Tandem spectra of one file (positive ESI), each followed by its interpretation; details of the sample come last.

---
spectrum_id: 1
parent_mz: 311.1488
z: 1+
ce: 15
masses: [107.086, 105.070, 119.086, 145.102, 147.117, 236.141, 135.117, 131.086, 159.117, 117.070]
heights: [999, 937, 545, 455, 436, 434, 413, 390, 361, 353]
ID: Ion C16H23O6+, likely [M+H]+ of C16H22O6; structure open. Confidence 0.90. tR 4.5 min.
Fragment ions: 105.070 = C8H9+; 107.086 = C8H11+; 117.070 = C9H9+; 119.086 = C9H11+; 131.086 = C10H11+; 135.117 = C10H15+; 145.102 = C11H13+; 147.117 = C11H15+; 159.117 = C12H15+

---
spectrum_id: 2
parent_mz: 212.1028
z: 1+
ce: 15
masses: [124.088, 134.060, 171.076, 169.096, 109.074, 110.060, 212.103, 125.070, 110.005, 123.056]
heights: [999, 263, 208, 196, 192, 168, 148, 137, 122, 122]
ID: Ion C9H14N3O3+, likely [M+H]+ of C9H13N3O3; structure open. Confidence 0.97. tR 0.8 min.
Fragment ions: 110.060 = C6H8NO+; 123.056 = C6H7N2O+; 124.088 = C6H10N3+; 134.060 = C8H8NO+; 169.096 = C8H13N2O2+; 171.076 = C7H11N2O3+; 212.103 = precursor
Chance of each structure for C9H13N3O3 [M+H]+: 20% N-Acetyl-3-methylhistidine, CC(=O)NC(Cc1cncn1C)C(=O)O; 4% N-Acetyl-1-methyl-histidine, CC(=O)NC(Cc1cn(C)cn1)C(=O)O; 76% not listed

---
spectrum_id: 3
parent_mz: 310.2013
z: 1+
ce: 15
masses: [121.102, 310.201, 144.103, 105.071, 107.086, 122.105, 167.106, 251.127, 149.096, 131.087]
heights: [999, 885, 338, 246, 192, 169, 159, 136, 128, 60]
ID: The ion is C17H28NO4+. Confidence 0.99. tR 5.9 min.
Fragment ions: 105.071 = C8H9+; 107.086 = C8H11+; 121.102 = C9H13+; 131.087 = C10H11+; 144.103 = C7H14NO2+; 149.096 = C10H13O+; 167.106 = C10H15O2+; 251.127 = C14H19O4+; 310.201 = precursor

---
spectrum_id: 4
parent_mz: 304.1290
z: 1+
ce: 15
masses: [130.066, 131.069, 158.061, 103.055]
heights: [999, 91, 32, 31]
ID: Ion C15H18N3O4+, likely [M+H]+ of C15H17N3O4; structure open. Confidence 0.99. tR 2.5 min.
Fragment ions: 130.066 = C9H8N+
Chance of each structure for C15H17N3O4 [M+H]+: 21% indol-3-ylacetylglutamine, NC(=O)CCC(NC(=O)Cc1c[nH]c2ccccc12)C(=O)O; 3% NC(=O)C(CCC(=O)O)NC(=O)Cc1c[nH]c2ccccc12 (in silico); 76% not listed

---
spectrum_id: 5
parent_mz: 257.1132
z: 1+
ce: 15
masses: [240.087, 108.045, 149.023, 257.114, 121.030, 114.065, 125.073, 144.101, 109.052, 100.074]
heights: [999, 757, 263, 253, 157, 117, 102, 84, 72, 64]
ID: Tentative composition C11H17N2O5+. Confidence 0.57. tR 1.6 min.
Fragment ions: 108.045 = C6H6NO+; 121.030 = C7H5O2+; 144.101 = C7H14NO2+; 149.023 = C8H5O3+; 240.087 = C11H14NO5+; 257.114 = precursor
Chance of each structure for C11H16N2O5 [M+H]+: 38% 1-(beta-Ribofuranosyl)-1,4-dihydronicotinamide, NC(=O)C1=CN(C2OC(CO)C(O)C2O)C=CC1; 3% O=C(NC1OC(CO)C(O)C1O)C1=CN=CCC1; 59% not listed

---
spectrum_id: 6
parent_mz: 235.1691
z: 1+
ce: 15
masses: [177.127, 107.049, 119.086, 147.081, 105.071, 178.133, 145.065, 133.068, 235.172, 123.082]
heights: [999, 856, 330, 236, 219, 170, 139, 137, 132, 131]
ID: The ion is C15H23O2+. Confidence 0.98. tR 2.8 min.
Fragment ions: 105.071 = C8H9+; 107.049 = C7H7O+; 119.086 = C9H11+; 147.081 = C10H11O+; 177.127 = C12H17O+; 235.172 = precursor

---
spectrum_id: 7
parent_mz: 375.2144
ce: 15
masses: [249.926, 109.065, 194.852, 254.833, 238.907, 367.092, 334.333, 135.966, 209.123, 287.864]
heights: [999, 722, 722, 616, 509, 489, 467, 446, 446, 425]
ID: Unknown. tR 8.3 min.

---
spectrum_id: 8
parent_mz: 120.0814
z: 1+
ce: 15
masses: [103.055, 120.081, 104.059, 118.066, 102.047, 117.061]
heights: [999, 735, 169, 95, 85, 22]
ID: The ion is C8H10N+. Confidence 1.00. tR 1.9 min.
Fragment ions: 103.055 = C8H7+; 120.081 = precursor

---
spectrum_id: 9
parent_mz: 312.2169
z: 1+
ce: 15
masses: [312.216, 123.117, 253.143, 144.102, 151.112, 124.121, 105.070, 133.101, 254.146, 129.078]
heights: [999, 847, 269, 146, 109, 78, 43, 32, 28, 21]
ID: The ion is C17H30NO4+. Confidence 0.93. tR 6.2 min.
Fragment ions: 105.070 = C8H9+; 123.117 = C9H15+; 144.102 = C7H14NO2+; 151.112 = C10H15O+; 253.143 = C14H21O4+; 312.216 = precursor
Chance of each structure for C17H29NO4 [M+H]+: 23% CC(C)=CCCC(C)=CC(=O)OC(CC(=O)[O-])C[N+](C)(C)C; 77% not listed

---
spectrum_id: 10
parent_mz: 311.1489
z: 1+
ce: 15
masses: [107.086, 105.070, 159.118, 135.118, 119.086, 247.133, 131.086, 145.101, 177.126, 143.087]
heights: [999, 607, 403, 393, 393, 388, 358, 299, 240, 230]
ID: Ion C16H23O6+, likely [M+H]+ of C16H22O6; structure open. Confidence 0.87. tR 4.8 min.
Fragment ions: 105.070 = C8H9+; 107.086 = C8H11+; 119.086 = C9H11+; 131.086 = C10H11+; 135.118 = C10H15+; 145.101 = C11H13+; 159.118 = C12H15+; 177.126 = C12H17O+; 247.133 = C15H19O3+

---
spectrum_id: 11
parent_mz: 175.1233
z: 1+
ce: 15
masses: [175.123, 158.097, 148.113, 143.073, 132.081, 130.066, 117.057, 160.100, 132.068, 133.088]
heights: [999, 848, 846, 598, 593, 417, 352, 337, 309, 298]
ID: The ion is C11H15N2+. Confidence 0.99. tR 1.9 min.
Fragment ions: 130.066 = C9H8N+; 132.081 = C9H10N+; 148.113 = C10H14N+; 158.097 = C11H12N+; 175.123 = precursor

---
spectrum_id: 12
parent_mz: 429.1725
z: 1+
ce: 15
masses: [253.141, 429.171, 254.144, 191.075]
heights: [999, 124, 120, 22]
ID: The ion is C18H30NaO10+. Confidence 0.98. tR 4.6 min.
Fragment ions: 253.141 = C12H22NaO4+; 429.171 = precursor

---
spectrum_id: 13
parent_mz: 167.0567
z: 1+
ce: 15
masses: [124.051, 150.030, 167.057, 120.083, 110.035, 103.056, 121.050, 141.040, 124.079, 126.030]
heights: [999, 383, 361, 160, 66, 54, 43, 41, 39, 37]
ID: Ion C6H7N4O2+, likely [M+H]+ of C6H6N4O2; structure open. Likely class: Imidazopyrimidines. Confidence 0.97. tR 1.7 min.
Fragment ions: 110.035 = C4H4N3O+; 121.050 = C5H5N4+; 124.051 = C5H6N3O+; 141.040 = C4H5N4O2+; 150.030 = C6H4N3O2+; 167.057 = precursor
Chance of each structure for C6H6N4O2 [M+H]+: 47% 7-methylxanthine, Cn1cnc2nc(O)nc(O)c21; 7% 3-Methylxanthine, Cn1c(=O)[nH]c(=O)c2[nH]cnc21; 4% 9-Methylxanthine, Cn1cnc2c(=O)[nH]c(=O)[nH]c21; 42% not listed

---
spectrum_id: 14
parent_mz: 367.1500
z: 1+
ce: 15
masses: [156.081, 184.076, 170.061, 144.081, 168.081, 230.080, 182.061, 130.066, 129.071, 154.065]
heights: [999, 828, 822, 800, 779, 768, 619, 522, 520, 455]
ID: Formula C17H22N2O7, ion [M+H]+. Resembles 1-beta-D-Glucopyranosyl-L-tryptophan (NC(Cc1cn(C2OC(CO)C(O)C(O)C2O)c2ccccc12)C(=O)O) but not peak for peak; possibly an isomer. tR 1.9 min.
Fragment ions: 129.071 = C10H9+; 130.066 = C9H8N+; 144.081 = C10H10N+; 156.081 = C11H10N+; 168.081 = C12H10N+; 170.061 = C11H8NO+; 182.061 = C12H8NO+; 184.076 = C12H10NO+; 230.080 = C13H12NO3+

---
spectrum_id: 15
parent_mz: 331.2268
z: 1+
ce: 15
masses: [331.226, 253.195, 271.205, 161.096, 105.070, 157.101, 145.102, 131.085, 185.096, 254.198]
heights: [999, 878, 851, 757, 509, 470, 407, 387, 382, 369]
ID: The ion is C21H31O3+. Confidence 1.00. tR 6.0 min.
Fragment ions: 105.070 = C8H9+; 131.085 = C10H11+; 145.102 = C11H13+; 157.101 = C12H13+; 161.096 = C11H13O+; 185.096 = C13H13O+; 253.195 = C19H25+; 271.205 = C19H27O+; 331.226 = precursor
Chance of each structure for C21H30O3 [M+H]+: 9% CC(=O)OC1CCC2(C)C(CCC3C4=CCC(=O)C4(C)CCC32)C1; 7% CC(=O)OC1CCC2(C)C(CCC3C4=CC(=O)CC4(C)CCC32)C1; 5% CC(=O)OC1CCC2(C)C(CCC3C4CCC(=O)C(C)=C4CC32)C1; 4% CC(=O)OC1CCC2(C)C3=CC(=O)C4(C)CCCC4C3CCC2C1; 75% not listed

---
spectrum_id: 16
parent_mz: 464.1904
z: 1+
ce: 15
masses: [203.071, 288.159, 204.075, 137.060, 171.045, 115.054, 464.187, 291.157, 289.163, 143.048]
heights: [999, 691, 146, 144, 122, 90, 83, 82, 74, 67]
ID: Ion C23H30NO9+, likely [M+H]+ of C23H29NO9; structure open. Confidence 0.94. tR 6.0 min.
Fragment ions: 115.054 = C9H7+; 137.060 = C8H9O2+; 143.048 = C10H7O+; 171.045 = C11H7O2+; 203.071 = C12H11O3+; 288.159 = C17H22NO3+; 291.157 = C17H23O4+; 464.187 = precursor
Chance of each structure for C23H29NO9 [M+H]+: 21% COc1cc(C=CC=CC(=O)N2CCCCC2)ccc1OC1OC(C(=O)O)C(O)C(O)C1O (in silico); 3% COc1ccc(C=CC=CC(=O)N2CCCCC2)cc1OC1OC(C(=O)O)C(O)C(O)C1O (in silico); 76% not listed

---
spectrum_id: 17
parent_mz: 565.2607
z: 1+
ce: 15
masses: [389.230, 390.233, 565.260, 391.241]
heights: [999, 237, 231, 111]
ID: Ion C27H42NaO11+, likely [M+Na]+ of C27H42O11; structure open. Likely class: Steroids and steroid derivatives. Confidence 0.99. tR 6.0 min.
Fragment ions: 389.230 = C21H34NaO5+; 565.260 = precursor
Chance of each structure for C27H42O11 [M+Na]+: 21% Cortolone-3-glucuronide, CC12CC(OC3OC(C(=O)O)C(O)C(O)C3O)CCC1CCC1C2C(=O)CC2(C)C1CCC2(O)C(O)CO; 11% CC12CCC(O)CC1CCC1C2C(O)CC2(C)C1CCC2(O)C(=O)COC1OC(C(=O)O)C(O)C(O)C1O; 8% CC12CCC(OC3OC(C(=O)O)C(O)C(O)C3O)CC1CCC1C2C(O)CC2(C)C1CCC2(O)C(=O)CO; 5% CC12CC(=O)C(OC3OC(C(=O)O)C(O)C(O)C3O)CC1CCC1C2C(O)CC2(C)C1CCC2(O)CCO; 55% not listed

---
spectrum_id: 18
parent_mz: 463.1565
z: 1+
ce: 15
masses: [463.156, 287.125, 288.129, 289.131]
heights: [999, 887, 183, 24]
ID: Ion C21H28NaO10+, likely [M+Na]+ of C21H28O10; structure open. Confidence 0.97. tR 5.6 min.
Fragment ions: 287.125 = C15H20NaO4+; 463.156 = precursor
Chance of each structure for C21H28O10 [M+Na]+: 44% gamma-CEHC glucuronide, Cc1c(OC2OC(C(=O)O)C(O)C(O)C2O)cc2c(c1C)OC(C)(CCC(=O)O)CC2; 56% not listed

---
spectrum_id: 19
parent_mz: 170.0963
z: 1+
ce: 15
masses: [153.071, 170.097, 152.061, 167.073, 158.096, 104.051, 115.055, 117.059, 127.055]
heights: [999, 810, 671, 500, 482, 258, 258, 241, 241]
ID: The ion is C12H12N+. Confidence 1.00. tR 9.3 min.
Fragment ions: 115.055 = C9H7+; 127.055 = C10H7+; 153.071 = C12H9+; 170.097 = precursor

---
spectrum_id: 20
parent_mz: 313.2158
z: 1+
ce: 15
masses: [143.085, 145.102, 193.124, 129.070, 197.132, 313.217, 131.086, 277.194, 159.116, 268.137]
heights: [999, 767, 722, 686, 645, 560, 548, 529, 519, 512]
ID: The ion is C21H29O2+. Confidence 1.00. tR 6.0 min.
Fragment ions: 129.070 = C10H9+; 131.086 = C10H11+; 143.085 = C11H11+; 145.102 = C11H13+; 159.116 = C12H15+; 197.132 = C15H17+; 277.194 = C21H25+; 313.217 = precursor
Chance of each structure for C21H32O4 [M+H-2H2O]+: 36% 17alpha,21-Dihydroxypregnenolone, CC12CCC(O)CC1=CCC1C2CCC2(C)C1CCC2(O)C(=O)CO; 9% CC12CC=CCC1CCC1C2C(O)CC2(C)C1CCC2(O)C(=O)CO; 55% not listed

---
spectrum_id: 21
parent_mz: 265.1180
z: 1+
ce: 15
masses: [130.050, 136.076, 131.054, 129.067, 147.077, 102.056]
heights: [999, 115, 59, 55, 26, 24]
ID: [M+H]+ of C13H16N2O4: Phenylacetylglutamine, NC(=O)CCC(NC(=O)Cc1ccccc1)C(=O)O. Confidence 0.94. tR 2.4 min.
Fragment ions: 129.067 = C5H9N2O2+; 130.050 = C5H8NO3+ (*C(CCC(N)=O)C(=O)O); 136.076 = C8H10NO+ (*NC(=O)Cc1ccccc1)
Chance of each structure for C13H16N2O4 [M+H]+: 94% Phenylacetylglutamine, NC(=O)CCC(NC(=O)Cc1ccccc1)C(=O)O; 6% not listed

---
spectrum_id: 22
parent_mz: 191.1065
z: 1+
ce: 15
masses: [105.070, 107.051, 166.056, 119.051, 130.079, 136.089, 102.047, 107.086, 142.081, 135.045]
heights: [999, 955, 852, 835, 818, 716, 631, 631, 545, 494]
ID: The ion is C12H15O2+. Confidence 0.97. tR 3.7 min.
Fragment ions: 105.070 = C8H9+; 107.051 = C7H7O+; 107.086 = C8H11+; 135.045 = C8H7O2+

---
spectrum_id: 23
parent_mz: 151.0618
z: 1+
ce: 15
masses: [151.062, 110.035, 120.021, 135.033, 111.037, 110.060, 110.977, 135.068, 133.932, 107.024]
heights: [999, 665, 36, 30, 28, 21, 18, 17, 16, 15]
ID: The ion is C6H7N4O+. Confidence 1.00. tR 1.8 min.
Fragment ions: 110.035 = C4H4N3O+; 151.062 = precursor

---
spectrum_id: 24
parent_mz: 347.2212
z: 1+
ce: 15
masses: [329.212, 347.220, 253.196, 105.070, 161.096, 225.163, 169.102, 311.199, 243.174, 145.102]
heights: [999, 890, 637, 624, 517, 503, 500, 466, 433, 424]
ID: The ion is C21H31O4+. Confidence 1.00. tR 6.2 min.
Fragment ions: 105.070 = C8H9+; 145.102 = C11H13+; 161.096 = C11H13O+; 169.102 = C13H13+; 225.163 = C17H21+; 243.174 = C17H23O+; 253.196 = C19H25+; 311.199 = C21H27O2+; 329.212 = C21H29O3+; 347.220 = precursor

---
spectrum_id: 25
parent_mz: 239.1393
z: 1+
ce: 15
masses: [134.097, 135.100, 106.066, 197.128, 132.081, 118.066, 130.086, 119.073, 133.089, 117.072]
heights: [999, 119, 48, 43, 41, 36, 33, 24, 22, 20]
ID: Ion C12H19N2O3+, likely [M+H]+ of C12H18N2O3; structure open. Confidence 0.96. tR 4.3 min.
Fragment ions: 106.066 = C7H8N+; 132.081 = C9H10N+; 134.097 = C9H12N+; 197.128 = C10H17N2O2+
Chance of each structure for C12H18N2O3 [M+H]+: 21% CC(=O)NC(CCCCn1cccc1)C(=O)O (in silico); 79% not listed

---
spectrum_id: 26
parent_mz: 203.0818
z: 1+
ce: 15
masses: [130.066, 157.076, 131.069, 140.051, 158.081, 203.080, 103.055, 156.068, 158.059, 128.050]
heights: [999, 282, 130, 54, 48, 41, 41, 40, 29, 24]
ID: Ion C11H11N2O2+, likely [M+H]+ of C11H10N2O2; structure open. Confidence 0.89. tR 1.6 min.
Fragment ions: 103.055 = C8H7+; 130.066 = C9H8N+; 140.051 = C10H6N+; 157.076 = C10H9N2+; 203.080 = precursor
Chance of each structure for C11H10N2O2 [M+H]+: 9% Imino-tryptophan, N=C(Cc1c[nH]c2ccccc12)C(=O)O; 3% 2-(1H-1,4-benzodiazepin-3-yl)acetic acid, O=C(O)CC1=CNc2ccccc2C=N1; 88% not listed

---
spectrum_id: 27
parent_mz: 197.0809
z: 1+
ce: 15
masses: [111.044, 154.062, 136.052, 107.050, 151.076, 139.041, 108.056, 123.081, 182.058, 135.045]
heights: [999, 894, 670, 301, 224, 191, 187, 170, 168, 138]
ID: Ion C10H13O4+, likely [M+H]+ of C10H12O4; structure open. Confidence 0.92. tR 4.2 min.
Fragment ions: 107.050 = C7H7O+; 111.044 = C6H7O2+; 123.081 = C8H11O+; 135.045 = C8H7O2+; 151.076 = C9H11O2+
Chance of each structure for C10H12O4 [M+H]+: 6% 2,6-dimethoxy-3,5-dimethylcyclohexa-2,5-diene-1,4-dione, COC1=C(C)C(=O)C(C)=C(OC)C1=O; 4% 4,5-dimethoxy-3,6-dimethylcyclohexa-3,5-diene-1,2-dione, COC1=C(C)C(=O)C(=O)C(C)=C1OC; 90% not listed

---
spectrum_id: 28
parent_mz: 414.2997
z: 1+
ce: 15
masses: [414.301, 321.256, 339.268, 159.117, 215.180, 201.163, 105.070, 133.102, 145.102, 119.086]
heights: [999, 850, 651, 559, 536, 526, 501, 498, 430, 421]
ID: The ion is C26H40NO3+. Confidence 1.00. tR 7.2 min.
Fragment ions: 105.070 = C8H9+; 119.086 = C9H11+; 133.102 = C10H13+; 145.102 = C11H13+; 159.117 = C12H15+; 201.163 = C15H21+; 215.180 = C16H23+; 321.256 = C24H33+; 339.268 = C24H35O+; 414.301 = precursor

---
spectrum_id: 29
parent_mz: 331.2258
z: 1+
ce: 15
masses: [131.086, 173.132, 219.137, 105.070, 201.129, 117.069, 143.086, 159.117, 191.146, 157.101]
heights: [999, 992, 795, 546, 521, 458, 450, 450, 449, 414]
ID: The ion is C21H31O3+. Confidence 0.97. tR 6.3 min.
Fragment ions: 105.070 = C8H9+; 117.069 = C9H9+; 131.086 = C10H11+; 143.086 = C11H11+; 157.101 = C12H13+; 159.117 = C12H15+; 173.132 = C13H17+; 219.137 = C14H19O2+

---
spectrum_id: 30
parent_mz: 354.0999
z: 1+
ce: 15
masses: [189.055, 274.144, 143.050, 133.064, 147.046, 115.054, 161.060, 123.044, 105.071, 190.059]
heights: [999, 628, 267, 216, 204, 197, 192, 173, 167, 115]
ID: Ion C16H20NO6S+, likely [M+H]+ of C16H19NO6S; structure open. Confidence 0.94. tR 6.4 min.
Fragment ions: 105.071 = C8H9+; 115.054 = C9H7+; 123.044 = C7H7O2+; 133.064 = C9H9O+; 143.050 = C10H7O+; 161.060 = C10H9O2+; 189.055 = C11H9O3+; 274.144 = C16H20NO3+
Chance of each structure for C16H19NO6S [M+H]+: 8% O=C(C=CC=Cc1ccc(O)c(OS(=O)(=O)O)c1)N1CCCCC1 (in silico); 7% O=C(C=CC=Cc1ccc(OS(=O)(=O)O)c(O)c1)N1CCCCC1 (in silico); 85% not listed

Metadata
Mass spectrometer: Waters SYNAPT G2-S
